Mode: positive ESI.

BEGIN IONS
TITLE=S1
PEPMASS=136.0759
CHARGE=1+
55.055 1
57.071 2
67.055 2 C5H7+
69.071 2 C5H9+
71.030 5
73.065 1
79.055 2 C6H7+
80.035 3
81.034 1
81.071 32 C6H9+
82.074 1
91.055 7 C7H7+
92.058 1
93.058 6 C6H7N+•
93.070 2 C7H9+
94.066 6 C6H8N+
95.050 11 C6H7O+
95.086 24
96.045 1
96.053 1
96.090 1
97.066 1
100.007 1
106.065 2 C7H8N+
107.086 2
108.081 8 C7H10N+
109.065 2 C7H9O+
109.085 1
109.101 2
110.060 1
118.065 1
136.076 100 precursor
END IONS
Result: Ion formula C8H10NO+; adduct and structure open. Estimated probability 0.96. Retention time: 378 s.

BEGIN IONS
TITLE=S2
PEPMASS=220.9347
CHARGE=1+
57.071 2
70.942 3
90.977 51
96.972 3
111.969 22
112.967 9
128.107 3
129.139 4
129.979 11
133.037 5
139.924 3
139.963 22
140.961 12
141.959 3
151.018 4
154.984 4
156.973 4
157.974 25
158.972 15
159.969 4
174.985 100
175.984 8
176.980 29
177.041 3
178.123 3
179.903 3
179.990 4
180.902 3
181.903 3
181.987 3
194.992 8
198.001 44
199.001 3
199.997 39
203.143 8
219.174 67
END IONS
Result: No annotation. Retention time: 348 s.

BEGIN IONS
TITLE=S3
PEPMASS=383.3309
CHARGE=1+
57.034 1 C3H5O+
57.070 1 C4H9+
59.050 11 C3H7O+
69.070 1 C5H9+
71.087 1 C5H11+
81.070 17 C6H9+
83.086 2 C6H11+
90.977 4
95.086 5 C7H11+
97.065 2 C6H9O+
97.102 2 C7H13+
107.049 2 C7H7O+
107.086 2 C8H11+
109.065 2 C7H9O+
109.101 3 C8H13+
117.091 4
135.117 2 C10H15+
147.117 1 C11H15+
149.018 1
157.101 3 C12H13+
157.931 1
159.116 2
175.112 2 C12H15O+
185.132 1 C14H17+
195.063 2
213.073 2
247.242 2 C18H31+
253.195 1
268.926 4
281.099 3
286.936 2
299.109 2
302.166 2
307.868 1
365.320 2 C27H41+
383.331 100 precursor
END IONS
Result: Ion formula C27H43O+; adduct and structure open. Likely class: Steroids and steroid derivatives. Estimated probability 0.96. Retention time: 434 s.
Possible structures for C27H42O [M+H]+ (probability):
14% CC(C)CCCC(C)C1CCC2C3C(C=O)=C4C=CCCC4(C)C3CCC12C
6% 3,5-cholestadien-7-one, CC(C)CCCC(C)C1CCC2C3C(=O)C=C4C=CCCC4(C)C3CCC12C
5% CC(C)CCCC(C)C1CCC2C3C=CC4CC(=O)C=CC4(C)C3CCC12C
75% something else

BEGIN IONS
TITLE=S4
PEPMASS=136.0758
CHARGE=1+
57.071 2
67.055 2 C5H7+
69.071 1 C5H9+
71.030 4
71.086 1
72.028 1
73.065 1
79.055 1 C6H7+
80.035 5
81.034 1
81.070 33 C6H9+
82.074 1
83.038 1
91.001 1
91.055 6 C7H7+
92.058 1
93.058 6 C6H7N+•
93.070 2 C7H9+
94.066 9 C6H8N+
95.050 12 C6H7O+
95.086 22
96.045 1
96.053 1
96.089 1
97.065 1
100.006 1
106.066 1 C7H8N+
107.086 2
108.081 7 C7H10N+
109.065 2 C7H9O+
109.101 1
110.060 1 C6H8NO+
120.045 1
121.028 1
136.076 100 precursor
END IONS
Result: Ion formula C8H10NO+; adduct and structure open. Estimated probability 0.96. Retention time: 434 s.

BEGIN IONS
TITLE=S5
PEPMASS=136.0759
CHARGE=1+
57.071 2
67.055 2 C5H7+
69.071 2 C5H9+
71.030 6
72.028 1
73.066 1
79.055 2 C6H7+
80.035 5
81.034 1
81.070 32 C6H9+
82.074 1
83.038 1
91.001 1
91.055 7 C7H7+
93.058 7 C6H7N+•
93.070 2 C7H9+
94.066 10 C6H8N+
95.050 11 C6H7O+
95.086 22
96.053 1
96.089 1
100.006 1
106.066 2 C7H8N+
107.086 1
108.081 8 C7H10N+
109.065 2 C7H9O+
109.101 1
110.061 1
120.045 1
121.029 1
136.076 100 precursor
END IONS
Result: Ion formula C8H10NO+; adduct and structure open. Estimated probability 0.96. Retention time: 444 s.

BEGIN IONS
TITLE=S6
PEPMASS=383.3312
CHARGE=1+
56.940 1
57.071 1 C4H9+
69.071 3 C5H9+
69.075 1
71.086 2 C5H11+
79.055 1 C6H7+
81.071 20 C6H9+
81.983 1
90.977 6
95.086 4 C7H11+
105.070 2 C8H9+
107.049 4 C7H7O+
107.086 3 C8H11+
109.065 1 C7H9O+
109.101 2 C8H13+
128.972 1
131.085 1 C10H11+
133.101 1 C10H13+
135.117 3 C10H15+
145.101 2 C11H13+
149.133 2 C11H17+
157.101 3 C12H13+
163.148 2 C12H19+
175.111 2 C12H15O+
193.768 1
247.242 2 C18H31+
257.190 1 C18H25O+
268.926 5
286.936 3
290.967 2
292.109 1
312.953 1
367.334 2
383.331 100 precursor
END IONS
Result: Ion formula C27H43O+; adduct and structure open. Likely class: Steroids and steroid derivatives. Estimated probability 0.98. Retention time: 369 s.
Possible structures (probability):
10% cholest-5-ene-3beta,7alpha,26-triol, CC(CO)CCCC(C)C1CCC2C3C(O)C=C4CC(O)CCC4(C)C3CCC12C as [M+H-2H2O]+
10% 7alpha,25-dihydroxycholesterol, CC(CCCC(C)(C)O)C1CCC2C3C(O)C=C4CC(O)CCC4(C)C3CCC12C as [M+H-2H2O]+
8% CC(C)CCCC(C)C1CCC2C3C(C=O)=C4C=CCCC4(C)C3CCC12C as [M+H]+
6% 3,5-cholestadien-7-one, CC(C)CCCC(C)C1CCC2C3C(=O)C=C4C=CCCC4(C)C3CCC12C as [M+H]+
3% 7-Oxocholesterol, CC(C)CCCC(C)C1CCC2C3C(=O)C=C4CC(O)CCC4(C)C3CCC12C as [M+H-H2O]+
63% something else

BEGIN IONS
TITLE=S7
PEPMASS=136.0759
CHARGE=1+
57.071 2
67.055 2 C5H7+
69.071 2 C5H9+
71.030 4
72.028 1
73.065 1
79.055 2 C6H7+
80.035 3
81.034 1
81.071 31 C6H9+
82.074 2
83.038 1
91.055 8 C7H7+
92.044 1
92.058 1
93.058 7 C6H7N+•
93.070 2 C7H9+
94.066 7 C6H8N+
95.050 11 C6H7O+
95.086 22
96.053 1
96.089 1
97.065 1
100.006 1
106.065 1 C7H8N+
107.086 2
108.081 7 C7H10N+
109.065 2 C7H9O+
109.101 1
110.061 1
120.045 1
121.028 1
136.076 100 precursor
END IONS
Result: Ion formula C8H10NO+; adduct and structure open. Estimated probability 0.96. Retention time: 390 s.

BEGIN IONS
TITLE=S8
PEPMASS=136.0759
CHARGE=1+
55.055 1
57.071 2
67.055 2 C5H7+
69.071 2 C5H9+
71.030 6
72.029 1
73.065 1
79.055 2 C6H7+
80.035 3
81.034 1
81.071 32 C6H9+
82.074 2
83.039 1
91.055 7 C7H7+
93.058 6 C6H7N+•
93.070 2 C7H9+
94.066 7 C6H8N+
95.050 12 C6H7O+
95.086 24
96.053 1
96.089 1
97.065 1
100.006 1
106.065 2 C7H8N+
107.086 2
108.081 7 C7H10N+
109.065 2 C7H9O+
109.084 1
109.102 1
110.060 1 C6H8NO+
120.045 1
121.029 1
136.076 100 precursor
END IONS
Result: Ion formula C8H10NO+; adduct and structure open. Estimated probability 0.96. Retention time: 412 s.

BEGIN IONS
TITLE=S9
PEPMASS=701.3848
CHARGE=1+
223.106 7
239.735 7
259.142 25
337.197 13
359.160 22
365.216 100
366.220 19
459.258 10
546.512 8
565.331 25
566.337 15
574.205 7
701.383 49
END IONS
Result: Unassigned. Retention time: 391 s.

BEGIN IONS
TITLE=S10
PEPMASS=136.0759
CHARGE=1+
55.055 1
57.071 2
67.055 3 C5H7+
69.071 2 C5H9+
71.030 7
72.028 1
73.065 1
79.055 2 C6H7+
80.035 5
81.034 1
81.070 31 C6H9+
82.074 1
83.038 1
91.001 1
91.055 7 C7H7+
92.058 1
93.058 6 C6H7N+•
93.070 2 C7H9+
94.066 8 C6H8N+
95.050 11 C6H7O+
95.086 21
96.044 1
96.053 1
96.089 1
97.065 1
100.006 1
106.065 1
107.086 2
108.081 7 C7H10N+
109.065 2 C7H9O+
109.101 1
110.060 1
120.045 1
136.076 100 precursor
END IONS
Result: Ion formula C8H10NO+; adduct and structure open. Estimated probability 0.96. Retention time: 423 s.

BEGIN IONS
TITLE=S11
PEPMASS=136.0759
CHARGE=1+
55.055 1
57.071 2
67.055 2 C5H7+
69.071 2 C5H9+
71.030 3
73.065 1
79.055 2 C6H7+
80.035 2
81.034 1
81.070 32 C6H9+
82.074 2
91.055 8 C7H7+
92.058 1
92.121 1
93.058 7 C6H7N+•
93.070 2 C7H9+
94.066 6 C6H8N+
95.050 12 C6H7O+
95.086 22
96.053 1
96.089 1
100.006 1
106.065 1
107.073 1
107.086 2
108.081 6 C7H10N+
109.065 2 C7H9O+
109.084 1
109.101 2
110.060 1
120.044 1
121.029 1
136.076 100 precursor
END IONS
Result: Ion formula C8H10NO+; adduct and structure open. Estimated probability 0.96. Retention time: 355 s.

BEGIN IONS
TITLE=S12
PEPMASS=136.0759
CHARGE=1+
57.071 2
67.055 3 C5H7+
69.071 2 C5H9+
71.030 3
72.028 1
73.065 1
79.055 3 C6H7+
80.035 2
81.034 1
81.070 35 C6H9+
82.074 1
91.001 1
91.055 7 C7H7+
93.058 5 C6H7N+•
93.070 2 C7H9+
94.066 6 C6H8N+
95.050 12 C6H7O+
95.086 25
96.053 1
96.090 2
100.006 1
106.065 2 C7H8N+
107.086 2
108.081 7 C7H10N+
109.065 2 C7H9O+
109.085 1
109.101 2
110.060 1
111.968 1
120.044 1
121.029 1
136.076 100 precursor
END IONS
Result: Ion formula C8H10NO+; adduct and structure open. Estimated probability 0.96. Retention time: 344 s.

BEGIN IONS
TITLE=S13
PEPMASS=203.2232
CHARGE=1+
58.066 4 C3H8N+
72.081 4 C4H10N+
84.081 5 C5H10N+
112.112 64
113.116 5
121.958 4
128.107 1
128.951 1
129.139 100 C7H17N2+ (piece *CCCCNCCCN)
130.142 9
139.982 2
149.023 1
203.223 11 precursor
END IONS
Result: [M+H]+, C10H26N4, NCCCNCCCCNCCCN, Spermine [level 2]. Class: Organonitrogen compounds. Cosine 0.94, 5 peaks. Retention time: 453 s.

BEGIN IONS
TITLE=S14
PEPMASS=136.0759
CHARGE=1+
57.071 2
67.055 2 C5H7+
69.071 2 C5H9+
71.030 6
72.028 1
73.065 1
79.055 2 C6H7+
80.035 4
81.034 1
81.070 31 C6H9+
82.074 2
83.038 1
91.001 1
91.055 7 C7H7+
92.000 1
93.058 6 C6H7N+•
93.070 1 C7H9+
94.066 7 C6H8N+
95.050 13 C6H7O+
95.086 24
96.045 1
96.089 1
97.065 1
100.006 1
100.025 1
106.065 1 C7H8N+
107.086 2
108.081 7 C7H10N+
109.065 2 C7H9O+
109.101 2
110.060 1
120.044 1
121.028 1
136.076 100 precursor
END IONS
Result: Ion formula C8H10NO+; adduct and structure open. Estimated probability 0.96. Retention time: 455 s.

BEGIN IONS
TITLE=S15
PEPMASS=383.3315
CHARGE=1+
56.028 1
59.061 1
67.055 1 C5H7+
71.086 1 C5H11+
81.071 20 C6H9+
90.977 7
95.086 4 C7H11+
107.049 4 C7H7O+
107.086 1 C8H11+
109.065 1 C7H9O+
109.101 3 C8H13+
121.102 2 C9H13+
145.101 1 C11H13+
147.116 2 C11H15+
149.018 2
157.101 4 C12H13+
175.112 2 C12H15O+
247.242 2 C18H31+
253.154 2
268.926 3
269.030 2
283.101 1
286.936 3
349.020 1
383.331 100 precursor
END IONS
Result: Ion formula C27H43O+; adduct and structure open. Estimated probability 0.95. Retention time: 346 s.
Possible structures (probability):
16% alfacalcidol, C=C1C(=CC=C2CCCC3(C)C2CCC3C(C)CCCC(C)C)CC(O)CC1O as [M+H-H2O]+
7% 7alpha,25-dihydroxycholesterol, CC(CCCC(C)(C)O)C1CCC2C3C(O)C=C4CC(O)CCC4(C)C3CCC12C as [M+H-2H2O]+
6% CC(C)CCCC(C)C1CCC2C3C(C=O)=C4C=CCCC4(C)C3CCC12C as [M+H]+
71% something else

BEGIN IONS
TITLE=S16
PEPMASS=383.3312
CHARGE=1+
57.071 2 C4H9+
64.978 2
69.071 2 C5H9+
81.071 16 C6H9+
82.074 2
90.977 4
92.120 1
92.913 1
93.070 2 C7H9+
95.086 5 C7H11+
107.049 4 C7H7O+
107.086 2 C8H11+
109.102 4 C8H13+
111.117 2 C8H15+
119.086 1 C9H11+
135.116 2
149.133 2 C11H17+
157.101 2 C12H13+
163.148 2 C12H19+
175.113 2 C12H15O+
239.179 2
247.242 4 C18H31+
264.271 1
268.926 3
286.935 2
342.870 2
365.321 2 C27H41+
383.331 100 precursor
END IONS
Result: Ion formula C27H43O+; adduct and structure open. Likely class: Steroids and steroid derivatives. Estimated probability 0.98. Retention time: 457 s.

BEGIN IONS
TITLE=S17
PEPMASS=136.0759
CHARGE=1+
55.055 1
57.071 2
67.055 2 C5H7+
69.071 2 C5H9+
71.030 3
72.028 1
73.065 1
79.055 2 C6H7+
80.035 3
81.034 1
81.070 32 C6H9+
82.074 1
83.038 1
91.055 6 C7H7+
92.058 1
93.058 5 C6H7N+•
93.070 2 C7H9+
94.066 7 C6H8N+
95.050 12 C6H7O+
95.086 22
96.053 1
96.089 1
100.006 1
106.065 1 C7H8N+
107.086 2
108.081 6 C7H10N+
109.065 2 C7H9O+
109.101 2
110.060 1
121.028 1
136.076 100 precursor
END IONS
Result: Ion formula C8H10NO+; adduct and structure open. Estimated probability 0.96. Retention time: 366 s.

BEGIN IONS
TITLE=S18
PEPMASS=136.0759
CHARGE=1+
55.055 1
57.071 3
67.055 3 C5H7+
69.070 1 C5H9+
71.030 5
72.029 1
73.066 1
79.055 2 C6H7+
80.035 2
81.034 1
81.070 34 C6H9+
82.074 2
91.001 1
91.055 7 C7H7+
92.058 1
93.058 6 C6H7N+•
93.070 2 C7H9+
94.066 7 C6H8N+
95.050 11 C6H7O+
95.086 23
96.053 1
96.089 1
100.006 1
106.065 1
107.086 2
108.081 8 C7H10N+
109.065 3 C7H9O+
109.084 1
109.101 2
110.060 1
121.029 1
136.076 100 precursor
END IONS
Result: Ion formula C8H10NO+; adduct and structure open. Estimated probability 0.96. Retention time: 401 s.

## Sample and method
Sample origin: Streptomyces nojiriensis
Mass spectrometer: Q Exactive HF
Study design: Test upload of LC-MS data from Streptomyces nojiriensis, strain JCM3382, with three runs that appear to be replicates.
Strain: JCM3382
Dataset: Test upload 20210730 test Data set
Accession: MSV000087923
